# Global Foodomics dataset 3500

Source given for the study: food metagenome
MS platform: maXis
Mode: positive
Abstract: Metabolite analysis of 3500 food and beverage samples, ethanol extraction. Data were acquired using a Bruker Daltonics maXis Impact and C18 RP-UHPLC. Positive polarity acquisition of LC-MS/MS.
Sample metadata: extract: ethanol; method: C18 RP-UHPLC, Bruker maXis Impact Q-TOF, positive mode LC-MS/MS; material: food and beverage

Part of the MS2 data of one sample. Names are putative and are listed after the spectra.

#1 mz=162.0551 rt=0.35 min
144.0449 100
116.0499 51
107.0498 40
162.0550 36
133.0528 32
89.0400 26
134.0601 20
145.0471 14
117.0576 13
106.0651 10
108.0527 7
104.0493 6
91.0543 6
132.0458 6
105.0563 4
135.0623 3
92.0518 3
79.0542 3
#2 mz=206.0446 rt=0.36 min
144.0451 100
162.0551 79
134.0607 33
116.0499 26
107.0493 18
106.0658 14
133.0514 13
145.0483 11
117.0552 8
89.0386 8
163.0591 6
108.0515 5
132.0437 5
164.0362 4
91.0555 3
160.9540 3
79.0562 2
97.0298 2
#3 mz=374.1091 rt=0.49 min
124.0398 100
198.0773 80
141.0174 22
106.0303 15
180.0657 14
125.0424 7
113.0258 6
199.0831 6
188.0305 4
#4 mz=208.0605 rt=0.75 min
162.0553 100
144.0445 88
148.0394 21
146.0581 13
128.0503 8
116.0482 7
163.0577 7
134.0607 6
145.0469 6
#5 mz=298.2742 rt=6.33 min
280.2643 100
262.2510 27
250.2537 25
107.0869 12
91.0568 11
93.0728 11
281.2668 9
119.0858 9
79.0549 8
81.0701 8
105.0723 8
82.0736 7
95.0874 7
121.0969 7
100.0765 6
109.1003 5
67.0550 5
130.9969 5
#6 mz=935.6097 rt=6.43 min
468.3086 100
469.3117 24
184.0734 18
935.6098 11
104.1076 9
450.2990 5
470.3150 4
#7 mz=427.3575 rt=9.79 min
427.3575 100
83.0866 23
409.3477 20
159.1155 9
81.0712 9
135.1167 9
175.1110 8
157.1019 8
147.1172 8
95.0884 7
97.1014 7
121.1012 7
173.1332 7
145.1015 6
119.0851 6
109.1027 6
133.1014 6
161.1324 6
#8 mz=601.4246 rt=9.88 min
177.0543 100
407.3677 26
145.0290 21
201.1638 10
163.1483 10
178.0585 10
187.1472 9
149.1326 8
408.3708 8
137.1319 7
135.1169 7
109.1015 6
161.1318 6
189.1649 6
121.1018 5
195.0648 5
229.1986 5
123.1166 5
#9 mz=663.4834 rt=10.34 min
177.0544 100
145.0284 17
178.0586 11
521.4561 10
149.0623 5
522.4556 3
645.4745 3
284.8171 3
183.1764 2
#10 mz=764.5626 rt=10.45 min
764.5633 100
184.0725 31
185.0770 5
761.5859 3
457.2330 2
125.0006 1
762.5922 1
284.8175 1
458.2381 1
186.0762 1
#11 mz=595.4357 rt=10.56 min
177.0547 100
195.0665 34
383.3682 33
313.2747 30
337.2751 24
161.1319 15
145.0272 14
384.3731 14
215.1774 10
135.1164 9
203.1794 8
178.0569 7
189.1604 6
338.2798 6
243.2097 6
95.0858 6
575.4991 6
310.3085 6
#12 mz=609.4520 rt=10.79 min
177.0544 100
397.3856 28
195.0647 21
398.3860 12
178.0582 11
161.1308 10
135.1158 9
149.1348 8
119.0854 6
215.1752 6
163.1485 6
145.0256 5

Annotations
1 (162.0551): The ion is C9H8NO2+. Co-elutes with 2, which gives this ion as a fragment: possibly formed in the source.
Peaks: 91.0543: C7H7+ (loss of C2HNO2); 104.0493: C7H6N+ (loss of C2H2O2); 106.0651: C7H8N+ (loss of C2O2); 107.0498: C7H7O+ (loss of C2HNO); 116.0499: C8H6N+ (loss of CH2O2); 117.0576: C8H7N+•; 133.0528: C8H7NO+•; 134.0601: C8H8NO+ (loss of CO); 144.0449: C9H6NO+ (loss of H2O); 162.0550: C9H8NO2+ precursor
2 (206.0446): C10H8NO4+; most likely C10H7NO4 as [M+H]+. No structure assigned. Class: Quinolines and derivatives.
Peaks: 89.0386: C7H5+; 106.0658: C7H8N+ (loss of C3O4); 107.0493: C7H7O+ (loss of C3HNO3); 116.0499: C8H6N+ (loss of C2H2O4); 134.0607: C8H8NO+ (loss of C2O3); 144.0451: C9H6NO+ (loss of CH2O3); 162.0551: C9H8NO2+ (loss of CO2)
3 (374.1091): C15H20NO10+; most likely C15H19NO10 as [M+H]+. No structure assigned. Class: Organooxygen compounds. Estimated probability 0.96.
Peaks: 124.0398: C6H6NO2+; 180.0657: C9H10NO3+; 198.0773: C9H12NO4+
Candidates for C15H19NO10 [M+H]+, with the chance of each: O=C(OCC(O)COC1OC(C(=O)O)C(O)C(O)C1O)c1cccnc1 (in silico): 0.15; O=C(OCC(CO)OC1OC(C(=O)O)C(O)C(O)C1O)c1cccnc1 (in silico): 0.06; something else: 0.79
4 (208.0605): C10H10NO4+; most likely C10H9NO4 as [M+H]+. No structure assigned. Class: Indoles and derivatives. Estimated probability 0.98.
Peaks: 128.0503: C9H6N+ (loss of CH4O4); 134.0607: C8H8NO+ (loss of C2H2O3); 144.0445: C9H6NO+ (loss of CH2O2 + H2O); 148.0394: C8H6NO2+ (loss of C2H4O2); 162.0553: C9H8NO2+ (loss of CH2O2)
Candidates for C10H9NO4 [M+H]+, with the chance of each: 2-(7-hydroxy-2-oxo-1,3-dihydroindol-3-yl)acetic acid, O=C(O)CC1C(=O)Nc2c(O)cccc21: 0.14; 2-(6-hydroxy-2-oxo-1,3-dihydroindol-3-yl)acetic acid, O=C(O)CC1C(=O)Nc2cc(O)ccc21: 0.05; 2-(5-hydroxy-2-oxo-1,3-dihydroindol-3-yl)acetic acid, O=C(O)CC1C(=O)Nc2ccc(O)cc21 (in silico): 0.03; something else: 0.78
5 (298.2742): The ion is C18H36NO2+. Another ion of the same compound would help confirm this. Estimated probability 0.98.
Peaks: 67.0550: C5H7+; 79.0549: C6H7+; 81.0701: C6H9+; 100.0765: C5H10NO+; 107.0869: C8H11+; 119.0858: C9H11+; 250.2537: C17H32N+ (loss of CH4O2); 280.2643: C18H34NO+ (loss of H2O)
6 (935.6097): The ion is C44H93N2O14P2+. Class: Glycerophospholipids.
Peaks: 104.1076: C5H14NO+; 184.0734: C5H15NO4P+; 450.2990: C22H45NO6P+; 935.6098: C44H93N2O14P2+ precursor
7 (427.3575): The ion is C29H47O2+.
Peaks: 83.0866: C6H11+; 97.1014: C7H13+; 119.0851: C9H11+; 121.1012: C9H13+; 133.1014: C10H13+; 135.1167: C10H15+; 145.1015: C11H13+; 147.1172: C11H15+; 157.1019: C12H13+; 161.1324: C12H17+; 173.1332: C13H17+; 409.3477: C29H45O+ (loss of H2O); 427.3575: C29H47O2+ precursor
8 (601.4246): The ion is C40H57O4+. Estimated probability 0.96.
Peaks: 109.1015: C8H13+; 121.1018: C9H13+; 123.1166: C9H15+; 135.1169: C10H15+; 145.0290: C9H5O2+; 149.1326: C11H17+; 163.1483: C12H19+; 177.0543: C10H9O3+; 189.1649: C14H21+; 201.1638: C15H21+; 407.3677: C30H47+
9 (663.4834): C39H67O8+; most likely C39H66O8 as [M+H]+. No structure assigned. Class: Cinnamic acids and derivatives.
Peaks: 145.0284: C9H5O2+; 177.0544: C10H9O3+
Candidates for C39H66O8 [M+H]+, with the chance of each: COc1cc(C=CC(=O)OCCCCCCCCCCCCCCCCCCCCCCCCCC(=O)OCC(O)CO)ccc1O: 0.46; something else: 0.54
10 (764.5626): ether phosphatidylcholine; PC O-36:6; C44H78NO7P; [M+H]+.
Peaks: 125.0006: C2H6O4P+; 764.5633: C44H79NO7P+ precursor
11 (595.4357): C38H59O5+; most likely C38H58O5 as [M+H]+. No structure assigned. Estimated probability 0.91.
Peaks: 95.0858: C7H11+; 135.1164: C10H15+; 177.0547: C10H9O3+; 195.0665: C10H11O4+; 203.1794: C15H23+; 313.2747: C19H37O3+; 337.2751: C21H37O3+; 383.3682: C28H47+
12 (609.4520): The ion is C39H61O5+. Estimated probability 0.96.
Peaks: 119.0854: C9H11+; 163.1485: C12H19+; 177.0544: C10H9O3+; 397.3856: C29H49+
